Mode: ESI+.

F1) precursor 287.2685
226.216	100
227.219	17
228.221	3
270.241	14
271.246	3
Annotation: Likely formula C16H34N2O2 ([M+H]+, ion C16H35N2O2+). Eluted at 380 s.
Chance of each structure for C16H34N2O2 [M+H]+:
  N-[2-(2-hydroxyethylamino)ethyl]dodecanamide, CCCCCCCCCCCC(=O)NCCNCCO (47%)
  N-(2-aminoethyl)-N-(2-hydroxyethyl)dodecanamide, CCCCCCCCCCCC(=O)N(CCN)CCO (5%)
  other (48%)
Fragment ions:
  226.216 C14H28NO+ (loss of C2H7NO)
  270.241 C16H32NO2+ (loss of NH3)

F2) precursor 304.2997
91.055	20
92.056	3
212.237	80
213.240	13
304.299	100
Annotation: Benzododecinium, CCCCCCCCCCCC[N+](C)(C)Cc1ccccc1 or a close isomer (C21H38N, [M]+). Eluted at 463 s.
Chance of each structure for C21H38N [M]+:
  Benzododecinium, CCCCCCCCCCCC[N+](C)(C)Cc1ccccc1 (97%)
  other (3%)
Fragment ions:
  91.055 C7H7+
  212.237 C14H30N+ (loss of C7H8)
  304.299 precursor

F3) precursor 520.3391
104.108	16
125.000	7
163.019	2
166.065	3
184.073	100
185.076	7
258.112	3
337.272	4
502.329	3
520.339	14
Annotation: lysophosphatidylcholine; LPC 18:2; C26H50NO7P; [M+H]+. Eluted at 469 s.
Fragment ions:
  104.108 C5H14NO+
  125.000 C2H6O4P+
  184.073 C5H15NO4P+
  520.339 precursor

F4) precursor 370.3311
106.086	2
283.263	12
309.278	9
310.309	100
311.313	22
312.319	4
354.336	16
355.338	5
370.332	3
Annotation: Likely formula C22H43NO3 ([M+H]+, ion C22H44NO3+). Eluted at 494 s.
Fragment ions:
  283.263 C18H35O2+ (loss of C4H9NO)
  309.278 C20H37O2+ (loss of C2H7NO)
  310.309 C20H40NO+ (loss of C2H4O2)
  370.332 precursor

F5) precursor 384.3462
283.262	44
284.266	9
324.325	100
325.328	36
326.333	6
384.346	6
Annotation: Composition C23H46NO3+; not identified further. Eluted at 508 s.
Fragment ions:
  283.262 C18H35O2+
  324.325 C21H42NO+ (loss of C2H4O2)
  384.346 precursor

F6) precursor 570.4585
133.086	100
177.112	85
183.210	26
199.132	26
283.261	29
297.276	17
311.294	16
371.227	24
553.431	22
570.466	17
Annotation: Likely formula C29H60O9 ([M+NH4]+, ion C29H64NO9+). Eluted at 563 s.
Chance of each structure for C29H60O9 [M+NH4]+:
  CCCCCCCCCCCCCOCCOCCOCCOCCOCCOCCOCCOCCO (28%)
  CC(C)CCCCCCCCCCOCCOCCOCCOCCOCCOCCOCCOCCO (10%)
  other (62%)
Fragment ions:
  133.086 C6H13O3+
  177.112 C8H17O4+
  183.210 C13H27+
  199.132 C11H19O3+
  283.261 C18H35O2+
  297.276 C19H37O2+
  311.294 C20H39O2+
  371.227 C16H35O9+
  553.431 C29H61O9+ (loss of NH3)

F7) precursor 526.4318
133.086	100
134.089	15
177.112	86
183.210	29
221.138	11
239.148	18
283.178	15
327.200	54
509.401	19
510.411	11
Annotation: Likely formula C27H56O8 ([M+NH4]+, ion C27H60NO8+). Eluted at 566 s.
Chance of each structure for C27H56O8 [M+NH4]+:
  CCCCCCCCCCCCCOCCOCCOCCOCCOCCOCCOCCO (17%)
  CCCCCCCCCCCC(C)OCCOCCOCCOCCOCCOCCOCCO (in silico) (9%)
  other (74%)
Fragment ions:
  183.210 C13H27+
  239.148 C10H23O6+
  327.200 C14H31O8+
  509.401 C27H57O8+ (loss of NH3)

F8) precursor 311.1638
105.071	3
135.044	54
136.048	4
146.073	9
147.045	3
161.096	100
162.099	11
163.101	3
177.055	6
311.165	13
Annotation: [M+H]+ of Avobenzone (C20H22O3); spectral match. COc1ccc(C(=O)CC(=O)c2ccc(C(C)(C)C)cc2)cc1. Eluted at 581 s.
Fragment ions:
  135.044 C8H7O2+ methylenedioxybenzyl or methoxybenzoyl
  161.096 C11H13O+ (*C(=O)c1ccc(C(C)(C)C)cc1)
  177.055 C10H9O3+ (*C(=O)CC(=O)c1ccc(OC)cc1)
  311.165 precursor

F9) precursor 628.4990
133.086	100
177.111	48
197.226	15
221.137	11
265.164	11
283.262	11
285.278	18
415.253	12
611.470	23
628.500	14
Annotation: Likely formula C32H66O10 ([M+NH4]+, ion C32H70NO10+). Eluted at 588 s.
Chance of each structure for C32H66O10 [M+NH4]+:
  CCCCCCCCCCCCCCOCCOCCOCCOCCOCCOCCOCCOCCOCCO (49%)
  other (51%)
Fragment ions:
  133.086 C6H13O3+
  177.111 C8H17O4+
  197.226 C14H29+
  221.137 C10H21O5+
  265.164 C12H25O6+
  283.262 C18H35O2+
  285.278 C18H37O2+
  415.253 C18H39O10+
  611.470 C32H67O10+ (loss of NH3)
  628.500 precursor

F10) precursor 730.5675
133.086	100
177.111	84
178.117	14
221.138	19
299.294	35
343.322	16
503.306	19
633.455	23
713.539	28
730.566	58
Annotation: Likely formula C37H76O12 ([M+NH4]+, ion C37H80NO12+). Eluted at 610 s.
Chance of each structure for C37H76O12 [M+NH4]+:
  CCCCCCCCCCCCCCCOCCOCCOCCOCCOCCOCCOCCOCCOCCOCCOCCO (44%)
  other (56%)
Fragment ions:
  133.086 C6H13O3+
  177.111 C8H17O4+
  221.138 C10H21O5+
  299.294 C19H39O2+
  343.322 C21H43O3+
  503.306 C22H47O12+
  713.539 C37H77O12+ (loss of NH3)
  730.566 precursor

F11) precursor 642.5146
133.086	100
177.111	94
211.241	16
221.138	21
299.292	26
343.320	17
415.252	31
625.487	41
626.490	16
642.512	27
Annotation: Likely formula C33H68O10 ([M+NH4]+, ion C33H72NO10+). Eluted at 614 s.
Chance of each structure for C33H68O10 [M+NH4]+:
  CCCCCCCCCCCCCCCOCCOCCOCCOCCOCCOCCOCCOCCOCCO (45%)
  other (55%)
Fragment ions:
  133.086 C6H13O3+
  177.111 C8H17O4+
  211.241 C15H31+
  221.138 C10H21O5+
  299.292 C19H39O2+
  343.320 C21H43O3+
  415.252 C18H39O10+
  625.487 C33H69O10+ (loss of NH3)
  642.512 precursor

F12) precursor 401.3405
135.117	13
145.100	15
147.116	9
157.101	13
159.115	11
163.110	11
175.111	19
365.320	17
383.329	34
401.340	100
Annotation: Likely formula C27H44O2 ([M+H]+, ion C27H45O2+). Eluted at 662 s.
Chance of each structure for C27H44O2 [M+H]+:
  7-Oxocholesterol, CC(C)CCCC(C)C1CCC2C3C(=O)C=C4CC(O)CCC4(C)C3CCC12C (41%)
  CC(C)CCCC(C)C1CCC2C3C(C=O)=C4CC(O)CCC4(C)C3CCC12C (6%)
  CC(C)CCCC(C)C1CC(=O)C2C3CC=C4CC(O)CCC4(C)C3CCC12C (6%)
  Cholesta-5,7-diene-1,3-diol, CC(C)CCCC(C)C1CCC2C3=CC=C4CC(O)CC(O)C4(C)C3CCC21C (5%)
  other (42%)
Fragment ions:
  135.117 C10H15+
  145.100 C11H13+
  147.116 C11H15+
  157.101 C12H13+
  159.115 C12H15+
  163.110 C11H15O+
  175.111 C12H15O+
  365.320 C27H41+ (loss of 2 H2O)
  383.329 C27H43O+ (loss of H2O)
  401.340 precursor

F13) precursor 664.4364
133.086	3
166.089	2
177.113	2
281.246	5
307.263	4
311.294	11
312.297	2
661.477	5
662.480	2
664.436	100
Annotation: No annotation. Eluted at 663 s.

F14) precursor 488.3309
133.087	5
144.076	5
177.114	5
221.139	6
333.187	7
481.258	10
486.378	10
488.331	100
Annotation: No confident match or formula. Eluted at 680 s.

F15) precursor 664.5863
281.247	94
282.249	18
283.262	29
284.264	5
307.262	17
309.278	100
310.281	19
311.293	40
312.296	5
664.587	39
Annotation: Best ion formula, uncertain: C41H78NO5+. Eluted at 681 s.
Fragment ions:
  281.247 C18H33O2+
  283.262 C18H35O2+
  307.262 C20H35O2+
  309.278 C20H37O2+
  311.293 C20H39O2+
  664.587 precursor

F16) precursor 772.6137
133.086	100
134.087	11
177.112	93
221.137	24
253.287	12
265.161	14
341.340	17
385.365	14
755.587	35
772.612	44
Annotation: Likely formula C40H82O12 ([M+NH4]+, ion C40H86NO12+). Eluted at 686 s.
Chance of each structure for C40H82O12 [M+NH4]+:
  CCCCCCCCCCCCCCCCCCOCCOCCOCCOCCOCCOCCOCCOCCOCCOCCOCCO (45%)
  other (55%)
Fragment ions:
  133.086 C6H13O3+
  177.112 C8H17O4+
  221.137 C10H21O5+
  253.287 C18H37+
  265.161 C19H21O+
  341.340 C22H45O2+
  385.365 C24H49O3+
  755.587 C40H83O12+ (loss of NH3)
  772.612 precursor

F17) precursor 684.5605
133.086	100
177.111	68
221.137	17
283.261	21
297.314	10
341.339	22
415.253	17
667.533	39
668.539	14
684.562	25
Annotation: Likely formula C36H74O10 ([M+NH4]+, ion C36H78NO10+). Eluted at 690 s.
Chance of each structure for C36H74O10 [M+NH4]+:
  CCCCCCCCCCCCCCCCCCOCCOCCOCCOCCOCCOCCOCCOCCOCCO (50%)
  other (50%)
Fragment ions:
  283.261 C18H35O2+
  297.314 C20H41O+
  341.339 C22H45O2+
  415.253 C18H39O10+
  667.533 C36H75O10+ (loss of NH3)
  684.562 precursor

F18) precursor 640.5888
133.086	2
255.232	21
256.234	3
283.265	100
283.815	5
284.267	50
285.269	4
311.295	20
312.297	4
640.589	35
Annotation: Best ion formula, uncertain: C39H78NO5+. Eluted at 692 s.
Fragment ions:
  255.232 C16H31O2+
  283.265 C18H35O2+
  311.295 C20H39O2+
  640.589 precursor

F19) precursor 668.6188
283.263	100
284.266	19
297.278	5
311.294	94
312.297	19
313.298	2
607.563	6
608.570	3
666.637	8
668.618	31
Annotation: Best ion formula, uncertain: C41H82NO5+. Eluted at 736 s.
Fragment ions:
  283.263 C18H35O2+
  297.278 C19H37O2+
  311.294 C20H39O2+
  607.563 C39H75O4+ (loss of C2H7NO)
  668.618 precursor

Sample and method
Source given for the study: Homo sapiens
Acquired on: maXis
Preparation in this study: Dust extracts analysed by reversed-phase LC on a Bruker maXis QTOF, positive mode data-dependent MS/MS, m/z 50-2000, 16 min gradient.
Health: no asthma
Material: child mattress dust
Project: Mattress Dust
